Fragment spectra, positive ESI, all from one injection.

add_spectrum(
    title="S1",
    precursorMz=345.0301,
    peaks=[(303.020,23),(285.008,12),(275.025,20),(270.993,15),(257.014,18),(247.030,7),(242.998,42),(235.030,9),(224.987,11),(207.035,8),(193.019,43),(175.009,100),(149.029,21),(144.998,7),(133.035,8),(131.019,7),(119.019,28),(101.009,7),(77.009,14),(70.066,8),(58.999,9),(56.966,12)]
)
Not annotated. Collision energy 27.5.

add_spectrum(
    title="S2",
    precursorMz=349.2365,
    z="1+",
    peaks=[(349.237,100,"C21H33O4+ (precursor)"),(275.200,87,"C18H27O2+"),(257.190,46,"C18H25O+"),(149.096,32,"C10H13O+"),(147.117,35,"C11H15+"),(145.101,66,"C11H13+"),(133.101,50,"C10H13+"),(131.085,33,"C10H11+"),(119.086,49,"C9H11+"),(117.070,29,"C9H9+"),(107.086,93,"C8H11+"),(107.049,26,"C7H7O+"),(105.070,79,"C8H9+"),(97.065,25,"C6H9O+"),(95.086,40,"C7H11+"),(93.070,60,"C7H9+"),(91.055,68,"C7H7+"),(81.070,68,"C6H9+"),(79.055,92,"C6H7+"),(69.071,48,"C5H9+"),(67.055,71,"C5H7+"),(55.055,42,"C4H7+")]
)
Composition C21H33O4+; not identified further. Estimated probability 1.00. Collision energy 27.5.
Structure candidates for C21H34O5 [M+H-H2O]+, most likely first: CCC=CCC1C(=O)C=CC1CCCCCCCC(=O)OCC(O)CO, p=0.38; something else, p=0.62

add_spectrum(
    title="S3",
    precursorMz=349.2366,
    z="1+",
    peaks=[(349.237,100,"C21H33O4+ (precursor)"),(275.200,75,"C18H27O2+"),(257.189,60,"C18H25O+"),(239.179,29,"C18H23+"),(159.117,55,"C12H15+"),(147.117,39,"C11H15+"),(145.101,84,"C11H13+"),(133.101,46,"C10H13+"),(131.085,43,"C10H11+"),(119.086,71,"C9H11+"),(117.070,37,"C9H9+"),(107.086,75,"C8H11+"),(105.070,97,"C8H9+"),(95.086,44,"C7H11+"),(93.070,72,"C7H9+"),(91.055,79,"C7H7+"),(81.070,85,"C6H9+"),(79.055,91,"C6H7+"),(69.071,30,"C5H9+"),(67.055,62,"C5H7+"),(57.034,37,"C3H5O+"),(55.055,41,"C4H7+")]
)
Composition C21H33O4+; not identified further. Estimated probability 1.00. Collision energy 27.5.

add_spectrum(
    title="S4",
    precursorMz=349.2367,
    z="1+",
    peaks=[(349.237,45,"C21H33O4+ (precursor)"),(275.200,71,"C18H27O2+"),(179.143,27,"C12H19O+"),(147.117,25,"C11H15+"),(133.101,59,"C10H13+"),(131.085,35,"C10H11+"),(119.086,58,"C9H11+"),(117.070,29,"C9H9+"),(107.086,28,"C8H11+"),(107.049,46,"C7H7O+"),(105.070,100,"C8H9+"),(97.065,25,"C6H9O+"),(95.086,56,"C7H11+"),(95.013,25,"C5H3O2+"),(93.070,64,"C7H9+"),(91.055,83,"C7H7+"),(81.070,94,"C6H9+"),(81.034,26,"C5H5O+"),(79.055,59,"C6H7+"),(69.071,69,"C5H9+"),(67.055,79,"C5H7+"),(55.055,26,"C4H7+")]
)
Composition C21H33O4+; not identified further. Estimated probability 1.00. Collision energy 27.5.
Structure candidates for C21H34O5 [M+H-H2O]+, most likely first: CCC=CCC1C(=O)C=CC1CCCCCCCC(=O)OCC(O)CO, p=0.38; something else, p=0.62

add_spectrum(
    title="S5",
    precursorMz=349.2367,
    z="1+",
    peaks=[(349.237,30,"C21H33O4+ (precursor)"),(275.200,39,"C18H27O2+"),(159.117,9,"C12H15+"),(147.117,11,"C11H15+"),(145.101,10,"C11H13+"),(133.101,15,"C10H13+"),(131.085,12,"C10H11+"),(121.101,13,"C9H13+"),(119.086,19,"C9H11+"),(109.065,45,"C7H9O+"),(107.086,18,"C8H11+"),(105.070,24,"C8H9+"),(95.086,18,"C7H11+"),(95.049,10,"C6H7O+"),(93.070,22,"C7H9+"),(91.055,27,"C7H7+"),(81.070,100,"C6H9+"),(79.055,40,"C6H7+"),(69.071,15,"C5H9+"),(67.055,28,"C5H7+"),(57.034,10,"C3H5O+"),(55.055,11,"C4H7+")]
)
Composition C21H33O4+; not identified further. Estimated probability 1.00. Collision energy 27.5.
Structure candidates for C21H34O5 [M+H-H2O]+, most likely first: CCC=CCC1C(=O)C=CC1CCCCCCCC(=O)OCC(O)CO, p=0.38; something else, p=0.62

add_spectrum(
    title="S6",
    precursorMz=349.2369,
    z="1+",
    peaks=[(349.237,89,"C21H33O4+ (precursor)"),(275.200,84,"C18H27O2+"),(257.190,47,"C18H25O+"),(159.117,49,"C12H15+"),(147.117,37,"C11H15+"),(145.101,55,"C11H13+"),(133.101,43,"C10H13+"),(131.085,45,"C10H11+"),(121.101,26,"C9H13+"),(119.086,60,"C9H11+"),(117.070,31,"C9H9+"),(107.086,52,"C8H11+"),(105.070,100,"C8H9+"),(95.086,43,"C7H11+"),(93.070,71,"C7H9+"),(91.055,74,"C7H7+"),(81.070,62,"C6H9+"),(79.055,73,"C6H7+"),(69.071,31,"C5H9+"),(67.055,55,"C5H7+"),(57.034,42,"C3H5O+"),(55.055,28,"C4H7+")]
)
Composition C21H33O4+; not identified further. Estimated probability 1.00. Collision energy 27.5.
Structure candidates for C21H34O5 [M+H-H2O]+, most likely first: CCC=CCC1C(=O)C=CC1CCCCCCCC(=O)OCC(O)CO, p=0.38; something else, p=0.62

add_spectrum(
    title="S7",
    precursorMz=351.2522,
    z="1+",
    peaks=[(351.252,62,"C21H35O4+ (precursor)"),(259.205,100,"C18H27O+"),(241.195,35,"C18H25+"),(175.148,21,"C13H19+"),(161.132,40,"C12H17+"),(159.117,17,"C12H15+"),(149.132,22,"C11H17+"),(147.117,52,"C11H15+"),(145.101,23,"C11H13+"),(135.117,35,"C10H15+"),(133.101,49,"C10H13+"),(131.086,19,"C10H11+"),(121.101,35,"C9H13+"),(119.086,61,"C9H11+"),(107.086,41,"C8H11+"),(105.070,63,"C8H9+"),(95.086,37,"C7H11+"),(93.070,72,"C7H9+"),(91.055,55,"C7H7+"),(81.070,45,"C6H9+"),(79.055,60,"C6H7+"),(67.055,46,"C5H7+")]
)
Composition C21H35O4+; not identified further. Estimated probability 1.00. Collision energy 27.5.

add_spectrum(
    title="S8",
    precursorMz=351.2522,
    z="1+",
    peaks=[(351.252,70,"C21H35O4+ (precursor)"),(259.205,100,"C18H27O+"),(241.195,41,"C18H25+"),(175.148,23,"C13H19+"),(161.132,47,"C12H17+"),(159.117,23,"C12H15+"),(149.132,29,"C11H17+"),(147.117,52,"C11H15+"),(145.101,20,"C11H13+"),(135.117,46,"C10H15+"),(133.101,51,"C10H13+"),(131.085,23,"C10H11+"),(121.101,41,"C9H13+"),(119.086,58,"C9H11+"),(107.086,50,"C8H11+"),(105.070,56,"C8H9+"),(95.086,37,"C7H11+"),(93.070,83,"C7H9+"),(91.055,51,"C7H7+"),(81.070,60,"C6H9+"),(79.055,61,"C6H7+"),(67.055,49,"C5H7+")]
)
Composition C21H35O4+; not identified further. Estimated probability 1.00. Collision energy 27.5.

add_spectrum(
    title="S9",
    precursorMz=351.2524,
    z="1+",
    peaks=[(351.253,32,"C21H35O4+ (precursor)"),(277.216,32,"C18H29O2+"),(179.143,100,"C12H19O+"),(151.111,22,"C10H15O+"),(135.117,40,"C10H15+"),(121.102,34,"C9H13+"),(119.086,19,"C9H11+"),(107.086,38,"C8H11+"),(105.070,27,"C8H9+"),(99.081,44,"C6H11O+"),(95.086,40,"C7H11+"),(95.050,18,"C6H7O+"),(93.070,73,"C7H9+"),(91.055,38,"C7H7+"),(83.050,16,"C5H7O+"),(81.070,63,"C6H9+"),(79.055,60,"C6H7+"),(71.086,63,"C5H11+"),(69.071,16,"C5H9+"),(67.055,67,"C5H7+"),(57.034,18,"C3H5O+"),(55.055,20,"C4H7+")]
)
Composition C21H35O4+; not identified further. Estimated probability 1.00. Collision energy 27.5.

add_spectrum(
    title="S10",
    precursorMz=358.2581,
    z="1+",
    peaks=[(159.117,10,"C12H15+"),(135.080,9,"C9H11O+"),(133.101,17,"C10H13+"),(131.085,13,"C10H11+"),(121.101,10,"C9H13+"),(119.086,13,"C9H11+"),(117.070,13,"C9H9+"),(115.076,21,"C6H11O2+"),(107.086,22,"C8H11+"),(105.070,21,"C8H9+"),(97.065,100,"C6H9O+"),(95.086,19,"C7H11+"),(95.049,17,"C6H7O+"),(93.070,31,"C7H9+"),(91.055,22,"C7H7+"),(81.070,31,"C6H9+"),(81.034,10,"C5H5O+"),(79.055,40,"C6H7+"),(71.050,14,"C4H7O+"),(69.071,48,"C5H9+"),(67.055,30,"C5H7+"),(57.034,13,"C3H5O+")]
)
Ion C19H36NO5+, likely [M+NH4]+ of C19H32O5; structure open. Estimated probability 0.98. Collision energy 27.5.

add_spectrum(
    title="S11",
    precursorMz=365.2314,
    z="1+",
    peaks=[(365.231,74,"C21H33O5+ (precursor)"),(291.195,100,"C18H27O3+"),(273.184,21,"C18H25O2+"),(223.133,29,"C13H19O3+"),(125.096,12,"C8H13O+"),(119.086,15,"C9H11+"),(109.101,11,"C8H13+"),(107.086,14,"C8H11+"),(105.070,14,"C8H9+"),(97.101,16,"C7H13+"),(97.029,18,"C5H5O2+"),(95.086,12,"C7H11+"),(95.049,11,"C6H7O+"),(93.070,22,"C7H9+"),(91.055,21,"C7H7+"),(83.086,11,"C6H11+"),(81.070,28,"C6H9+"),(79.055,36,"C6H7+"),(69.071,47,"C5H9+"),(69.034,16,"C4H5O+"),(67.055,43,"C5H7+"),(55.055,36,"C4H7+")]
)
Composition C21H33O5+; not identified further. Estimated probability 0.99. Collision energy 27.5.

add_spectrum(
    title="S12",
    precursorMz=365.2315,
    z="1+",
    peaks=[(365.231,59,"C21H33O5+ (precursor)"),(291.195,32,"C18H27O3+"),(273.185,41,"C18H25O2+"),(253.143,28,"C14H21O4+"),(151.111,46,"C10H15O+"),(149.096,23,"C10H13O+"),(133.101,82,"C10H13+"),(131.085,28,"C10H11+"),(119.086,23,"C9H11+"),(109.101,49,"C8H13+"),(107.086,51,"C8H11+"),(105.070,71,"C8H9+"),(95.086,34,"C7H11+"),(95.049,24,"C6H7O+"),(93.070,67,"C7H9+"),(91.055,96,"C7H7+"),(81.070,100,"C6H9+"),(79.055,74,"C6H7+"),(69.071,28,"C5H9+"),(67.055,97,"C5H7+"),(57.034,27,"C3H5O+"),(55.055,34,"C4H7+")]
)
Composition C21H33O5+; not identified further. Estimated probability 1.00. Collision energy 27.5.

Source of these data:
Species named by the depositors: Bombax ceiba
Acquired on: Q Exactive
Title: Reference metabolome of Bombax ceiba, several tissues, redundant spectra removed
